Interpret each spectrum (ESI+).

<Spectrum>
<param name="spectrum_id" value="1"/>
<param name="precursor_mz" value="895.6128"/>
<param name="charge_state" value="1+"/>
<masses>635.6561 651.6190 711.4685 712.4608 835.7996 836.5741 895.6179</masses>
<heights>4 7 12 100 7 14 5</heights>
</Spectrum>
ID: Unknown. Observed at 3052 s.

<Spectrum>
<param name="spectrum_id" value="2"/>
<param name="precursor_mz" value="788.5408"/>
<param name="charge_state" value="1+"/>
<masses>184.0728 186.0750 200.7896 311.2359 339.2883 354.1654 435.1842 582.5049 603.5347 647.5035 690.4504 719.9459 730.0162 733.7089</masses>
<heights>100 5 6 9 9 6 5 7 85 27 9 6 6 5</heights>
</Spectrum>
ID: Assigned ions: 603.5347 C39H71O4+, 339.2883 C21H39O3+. phosphatidylserine; PS 36:2; C42H78NO10P; [M+H]+. Observed at 3059 s.

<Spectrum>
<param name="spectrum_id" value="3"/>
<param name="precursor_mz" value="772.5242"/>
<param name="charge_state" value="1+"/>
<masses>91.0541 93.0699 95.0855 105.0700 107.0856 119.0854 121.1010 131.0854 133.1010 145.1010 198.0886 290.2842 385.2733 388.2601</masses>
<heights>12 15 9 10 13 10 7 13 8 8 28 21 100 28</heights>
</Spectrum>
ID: Assigned ions: 388.2601 C20H39NO4P+, 385.2733 C25H37O3+, 290.2842 C20H36N+, 198.0886 C6H17NO4P+, 107.0856 C8H11+, 93.0699 C7H9+. Ion C45H75NO7P+, likely [M+H]+ of C45H74NO7P; structure open. Class: Glycerophospholipids. Observed at 3084 s.

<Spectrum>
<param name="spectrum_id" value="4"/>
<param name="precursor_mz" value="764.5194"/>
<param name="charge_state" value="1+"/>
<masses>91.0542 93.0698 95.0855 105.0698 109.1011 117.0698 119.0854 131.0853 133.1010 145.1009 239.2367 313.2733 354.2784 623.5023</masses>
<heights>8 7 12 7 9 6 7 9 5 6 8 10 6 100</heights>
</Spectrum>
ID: Peaks explained: 313.2733 C19H37O3+, 131.0853 C10H11+, 109.1011 C8H13+, 95.0855 C7H11+. Level 3: PE 38:6 | C43H74NO8P | [M+H]+. Sum composition; the individual chains are not resolved. Observed at 3100 s.

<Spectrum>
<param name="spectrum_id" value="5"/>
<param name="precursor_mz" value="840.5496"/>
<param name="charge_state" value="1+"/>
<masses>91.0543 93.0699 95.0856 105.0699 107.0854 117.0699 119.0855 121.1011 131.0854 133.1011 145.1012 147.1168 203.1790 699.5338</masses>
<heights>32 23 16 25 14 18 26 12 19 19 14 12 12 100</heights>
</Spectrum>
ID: Main product ions: 119.0855 C9H11+, 105.0699 C8H9+, 93.0699 C7H9+, 91.0543 C7H7+. PE 44:10, C49H78NO8P, [M+H]+; phosphatidylethanolamine by its class-specific fragments. Observed at 3118 s.

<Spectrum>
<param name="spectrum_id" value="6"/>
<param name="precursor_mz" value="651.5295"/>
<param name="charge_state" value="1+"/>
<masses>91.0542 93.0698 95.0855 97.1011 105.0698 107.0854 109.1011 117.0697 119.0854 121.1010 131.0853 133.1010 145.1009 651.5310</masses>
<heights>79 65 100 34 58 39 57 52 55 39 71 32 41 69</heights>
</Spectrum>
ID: Ion C43H71O4+, likely [M+H-H2O]+ of C43H72O5; structure open. Class: Glycerolipids. Observed at 3151 s.

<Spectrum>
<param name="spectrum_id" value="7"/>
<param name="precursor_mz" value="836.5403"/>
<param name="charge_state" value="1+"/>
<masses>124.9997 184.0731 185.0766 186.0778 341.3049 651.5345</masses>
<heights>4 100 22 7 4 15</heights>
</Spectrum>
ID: Ion C46H79NO10P+, likely [M+H]+ of C46H78NO10P; structure open. Class: Glycerophospholipids. Observed at 3161 s.

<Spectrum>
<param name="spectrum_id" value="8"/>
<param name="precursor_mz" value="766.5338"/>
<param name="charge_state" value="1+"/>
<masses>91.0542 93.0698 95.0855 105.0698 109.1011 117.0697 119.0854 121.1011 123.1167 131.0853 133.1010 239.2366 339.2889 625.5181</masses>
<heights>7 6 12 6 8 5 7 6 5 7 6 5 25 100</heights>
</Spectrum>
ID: Fragments are those of a phosphatidylethanolamine. Mass fits PE 38:5, C43H76NO8P, as [M+H]+. Observed at 3169 s.

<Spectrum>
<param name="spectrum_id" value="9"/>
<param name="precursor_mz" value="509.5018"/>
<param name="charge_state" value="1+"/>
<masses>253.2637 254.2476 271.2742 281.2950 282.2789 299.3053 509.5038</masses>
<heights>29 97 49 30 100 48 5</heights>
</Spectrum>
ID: Fragment formulas: 282.2789 C18H36NO+, 254.2476 C16H32NO+. Ion formula C32H65N2O2+; adduct and structure open. Class: Fatty Acyls. Observed at 3207 s.

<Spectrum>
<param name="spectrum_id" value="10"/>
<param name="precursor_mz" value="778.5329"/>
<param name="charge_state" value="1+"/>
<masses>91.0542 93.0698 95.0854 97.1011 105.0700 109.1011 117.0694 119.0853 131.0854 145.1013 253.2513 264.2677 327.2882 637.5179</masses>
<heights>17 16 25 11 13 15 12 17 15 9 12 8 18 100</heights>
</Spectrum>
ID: Level 3: PE 39:6 | C44H76NO8P | [M+H]+. Observed at 3230 s.

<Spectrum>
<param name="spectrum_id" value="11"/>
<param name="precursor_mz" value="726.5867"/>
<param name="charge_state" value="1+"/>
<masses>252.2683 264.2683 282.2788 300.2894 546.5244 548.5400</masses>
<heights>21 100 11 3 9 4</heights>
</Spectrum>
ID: Head-group and chain ions give hexosylceramide: HexCer 18:1;O2/18:1, C42H79NO8, [M+H]+. Double-bond positions are not determined. Observed at 3264 s.

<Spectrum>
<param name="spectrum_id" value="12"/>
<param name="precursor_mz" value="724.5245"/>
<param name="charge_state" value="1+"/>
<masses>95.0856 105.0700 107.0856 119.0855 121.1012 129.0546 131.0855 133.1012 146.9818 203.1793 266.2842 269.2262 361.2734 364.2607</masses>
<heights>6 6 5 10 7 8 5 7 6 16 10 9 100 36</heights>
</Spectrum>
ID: Main product ions: 364.2607 C18H39NO4P+, 361.2734 C23H37O3+, 203.1793 C15H23+. Ion formula C41H75NO7P+; adduct and structure open. Class: Glycerophospholipids. Observed at 3269 s.

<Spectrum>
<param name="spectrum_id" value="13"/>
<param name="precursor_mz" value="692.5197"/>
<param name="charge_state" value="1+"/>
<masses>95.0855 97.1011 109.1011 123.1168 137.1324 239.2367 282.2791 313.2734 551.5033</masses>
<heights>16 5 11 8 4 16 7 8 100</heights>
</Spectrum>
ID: Level 3: PE 32:0 | C37H74NO8P | [M+H]+. Observed at 3288 s.

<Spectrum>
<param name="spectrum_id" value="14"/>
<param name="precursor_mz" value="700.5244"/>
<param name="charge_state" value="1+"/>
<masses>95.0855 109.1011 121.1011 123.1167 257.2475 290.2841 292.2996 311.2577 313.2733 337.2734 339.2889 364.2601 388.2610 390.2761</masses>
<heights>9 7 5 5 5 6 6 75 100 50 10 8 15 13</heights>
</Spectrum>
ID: Main product ions: 390.2761 C20H41NO4P+, 388.2610 C20H39NO4P+, 339.2889 C21H39O3+, 337.2734 C21H37O3+, 313.2733 C19H37O3+, 311.2577 C19H35O3+. Ion C39H75NO7P+, likely [M+H]+ of C39H74NO7P; structure open. Class: Glycerophospholipids. Observed at 3289 s.

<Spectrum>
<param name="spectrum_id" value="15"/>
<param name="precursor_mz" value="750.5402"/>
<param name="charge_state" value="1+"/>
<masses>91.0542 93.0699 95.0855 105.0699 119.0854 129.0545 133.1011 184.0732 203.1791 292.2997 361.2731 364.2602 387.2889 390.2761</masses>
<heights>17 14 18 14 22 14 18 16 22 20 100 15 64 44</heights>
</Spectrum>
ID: Main product ions: 390.2761 C20H41NO4P+, 387.2889 C25H39O3+, 361.2731 C23H37O3+, 292.2997 C20H38N+, 203.1791 C15H23+, 119.0854 C9H11+. Ion formula C43H77NO7P+; adduct and structure open. Class: Glycerophospholipids. Observed at 3290 s.

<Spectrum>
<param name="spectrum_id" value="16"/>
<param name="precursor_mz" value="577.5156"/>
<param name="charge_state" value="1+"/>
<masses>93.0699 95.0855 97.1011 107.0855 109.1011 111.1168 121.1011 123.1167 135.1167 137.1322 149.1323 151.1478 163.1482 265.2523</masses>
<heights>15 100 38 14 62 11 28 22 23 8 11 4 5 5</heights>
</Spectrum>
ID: Assigned ions: 109.1011 C8H13+, 95.0855 C7H11+. Ion formula C37H69O4+; adduct and structure open. Observed at 3315 s.

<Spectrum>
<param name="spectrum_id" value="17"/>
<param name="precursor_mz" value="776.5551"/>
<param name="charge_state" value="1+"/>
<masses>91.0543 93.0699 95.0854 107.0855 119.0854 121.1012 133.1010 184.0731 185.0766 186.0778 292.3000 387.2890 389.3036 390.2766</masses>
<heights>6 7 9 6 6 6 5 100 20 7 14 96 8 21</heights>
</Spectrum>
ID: Assigned ions: 390.2766 C20H41NO4P+, 389.3036 C25H41O3+, 387.2890 C25H39O3+, 292.3000 C20H38N+, 184.0731 C5H15NO4P+, 95.0854 C7H11+. Ion formula C45H79NO7P+; adduct and structure open. Observed at 3315 s.

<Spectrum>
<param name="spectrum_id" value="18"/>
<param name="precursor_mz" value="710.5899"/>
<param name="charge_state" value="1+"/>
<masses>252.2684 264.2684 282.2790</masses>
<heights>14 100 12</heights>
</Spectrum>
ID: Peaks explained: 282.2790 C18H36NO+, 264.2684 C18H34N+, 252.2684 C17H34N+. Ion C42H80NO7+, likely [M+H-H2O]+ of C42H81NO8; structure open. Class: Sphingolipids. Observed at 3318 s.

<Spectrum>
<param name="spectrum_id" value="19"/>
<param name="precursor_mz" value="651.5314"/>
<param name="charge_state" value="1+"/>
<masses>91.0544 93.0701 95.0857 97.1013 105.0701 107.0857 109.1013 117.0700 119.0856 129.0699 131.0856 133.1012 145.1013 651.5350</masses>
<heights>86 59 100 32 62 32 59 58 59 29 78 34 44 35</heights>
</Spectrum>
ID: Ion C43H71O4+, likely [M+H-H2O]+ of C43H72O5; structure open. Class: Glycerolipids. Observed at 3320 s.

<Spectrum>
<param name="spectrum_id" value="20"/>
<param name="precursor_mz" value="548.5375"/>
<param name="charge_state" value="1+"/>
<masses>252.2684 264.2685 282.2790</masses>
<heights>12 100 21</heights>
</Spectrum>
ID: Fragments are those of a ceramide. Mass fits Cer 18:1;O2/18:0, C36H71NO3, as [M+H-H2O]+. Observed at 3320 s.

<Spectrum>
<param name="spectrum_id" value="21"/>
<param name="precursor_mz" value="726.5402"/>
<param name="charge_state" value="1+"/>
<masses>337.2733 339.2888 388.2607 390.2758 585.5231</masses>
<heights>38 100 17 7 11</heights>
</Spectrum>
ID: Ion C41H77NO7P+, likely [M+H]+ of C41H76NO7P; structure open. Class: Glycerophospholipids. Observed at 3322 s.

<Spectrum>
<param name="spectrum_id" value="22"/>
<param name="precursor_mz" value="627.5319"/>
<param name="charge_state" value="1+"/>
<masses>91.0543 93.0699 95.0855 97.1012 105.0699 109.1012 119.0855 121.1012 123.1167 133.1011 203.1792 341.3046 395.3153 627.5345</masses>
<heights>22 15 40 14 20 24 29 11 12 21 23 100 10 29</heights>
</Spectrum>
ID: Ion C41H71O4+, likely [M+H-H2O]+ of C41H72O5; structure open. Class: Glycerolipids. Observed at 3358 s.

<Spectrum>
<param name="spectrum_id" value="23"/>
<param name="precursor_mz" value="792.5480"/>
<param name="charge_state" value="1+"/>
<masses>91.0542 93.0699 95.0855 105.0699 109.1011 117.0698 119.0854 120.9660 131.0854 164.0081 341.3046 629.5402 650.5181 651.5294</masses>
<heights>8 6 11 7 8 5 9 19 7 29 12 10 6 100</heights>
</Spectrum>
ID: Level 3: PE 40:6 | C45H78NO8P | [M+H]+. Observed at 3371 s.

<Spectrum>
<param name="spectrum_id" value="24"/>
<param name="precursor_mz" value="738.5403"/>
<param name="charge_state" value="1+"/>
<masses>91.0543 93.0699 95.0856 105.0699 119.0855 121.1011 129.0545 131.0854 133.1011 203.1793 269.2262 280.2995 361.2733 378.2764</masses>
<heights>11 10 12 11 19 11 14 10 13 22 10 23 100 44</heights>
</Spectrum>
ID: Ion formula C42H77NO7P+; adduct and structure open. Class: Glycerophospholipids. Observed at 3378 s.

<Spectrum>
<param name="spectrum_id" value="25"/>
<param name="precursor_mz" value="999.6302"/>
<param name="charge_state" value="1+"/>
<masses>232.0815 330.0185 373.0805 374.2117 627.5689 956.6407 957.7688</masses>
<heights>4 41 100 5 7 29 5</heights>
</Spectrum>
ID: Not annotated. Observed at 3401 s.

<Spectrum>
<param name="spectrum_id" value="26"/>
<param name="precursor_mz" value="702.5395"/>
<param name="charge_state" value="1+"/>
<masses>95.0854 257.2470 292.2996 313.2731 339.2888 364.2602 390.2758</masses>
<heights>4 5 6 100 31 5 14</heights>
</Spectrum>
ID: Ion formula C39H77NO7P+; adduct and structure open. Observed at 3416 s.

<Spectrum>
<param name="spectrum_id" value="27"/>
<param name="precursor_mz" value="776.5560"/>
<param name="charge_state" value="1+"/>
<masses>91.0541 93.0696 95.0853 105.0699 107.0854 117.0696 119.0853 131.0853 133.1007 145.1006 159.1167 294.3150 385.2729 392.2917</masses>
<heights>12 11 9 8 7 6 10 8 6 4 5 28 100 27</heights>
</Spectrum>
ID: Fragment formulas: 392.2917 C20H43NO4P+, 294.3150 C20H40N+, 91.0541 C7H7+. Ion formula C45H79NO7P+; adduct and structure open. Observed at 3441 s.

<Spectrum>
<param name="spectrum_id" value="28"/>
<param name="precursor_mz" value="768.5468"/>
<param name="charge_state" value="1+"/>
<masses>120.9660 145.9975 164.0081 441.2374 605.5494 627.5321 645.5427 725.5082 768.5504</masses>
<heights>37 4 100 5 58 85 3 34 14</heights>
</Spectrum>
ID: Lipid PE 36:1 (C41H80NO8P, [M+Na]+); chains and positions are not fixed. Observed at 3482 s.

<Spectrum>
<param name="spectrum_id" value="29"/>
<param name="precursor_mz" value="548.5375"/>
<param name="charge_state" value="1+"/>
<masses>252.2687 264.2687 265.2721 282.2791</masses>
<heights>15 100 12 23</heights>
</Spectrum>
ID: Head-group and chain ions give ceramide: Cer 18:1;O2/18:0, C36H71NO3, [M+H-H2O]+. Observed at 3494 s.

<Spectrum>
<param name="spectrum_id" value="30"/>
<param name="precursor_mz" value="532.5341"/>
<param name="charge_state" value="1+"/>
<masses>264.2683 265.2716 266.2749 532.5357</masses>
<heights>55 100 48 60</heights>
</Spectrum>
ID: Not annotated. Observed at 3511 s.

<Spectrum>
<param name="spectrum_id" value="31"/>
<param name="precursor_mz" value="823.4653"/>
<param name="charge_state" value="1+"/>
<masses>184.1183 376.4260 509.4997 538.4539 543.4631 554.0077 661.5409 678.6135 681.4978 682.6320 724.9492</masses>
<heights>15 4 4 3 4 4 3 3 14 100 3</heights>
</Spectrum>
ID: No annotation. Observed at 3512 s.

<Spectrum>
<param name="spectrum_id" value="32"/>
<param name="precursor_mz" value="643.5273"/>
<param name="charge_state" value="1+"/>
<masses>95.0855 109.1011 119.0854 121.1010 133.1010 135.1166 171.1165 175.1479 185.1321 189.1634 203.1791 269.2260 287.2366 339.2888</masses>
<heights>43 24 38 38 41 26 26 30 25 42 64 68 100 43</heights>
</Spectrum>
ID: Fragment formulas: 287.2366 C20H31O+, 269.2260 C20H29+, 203.1791 C15H23+, 95.0855 C7H11+. Ion C41H71O5+, likely [M+H]+ of C41H70O5; structure open. Observed at 3528 s.

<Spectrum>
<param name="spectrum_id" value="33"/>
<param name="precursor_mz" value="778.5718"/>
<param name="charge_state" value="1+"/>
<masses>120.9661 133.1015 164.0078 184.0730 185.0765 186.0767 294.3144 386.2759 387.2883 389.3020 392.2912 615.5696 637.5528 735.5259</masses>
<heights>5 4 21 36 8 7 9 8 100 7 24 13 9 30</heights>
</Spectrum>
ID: Ion formula C45H81NO7P+; adduct and structure open. Observed at 3535 s.

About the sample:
Species: Mus musculus
Instrument: LTQ Orbitrap Velos
Preparation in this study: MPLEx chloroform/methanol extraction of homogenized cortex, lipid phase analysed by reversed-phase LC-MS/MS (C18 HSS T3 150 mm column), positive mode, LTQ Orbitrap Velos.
Sample metadata: treatment: mock (PBS); strain: C57BL/6J; method: LC-MS/MS lipidomics, positive mode, C18 150 mm; material: brain cortex; extract: MPLEx chloroform/methanol, lipid phase; time: 1 days
Dataset: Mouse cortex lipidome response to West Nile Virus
Keywords: omics, lipidomics, WNV
MassIVE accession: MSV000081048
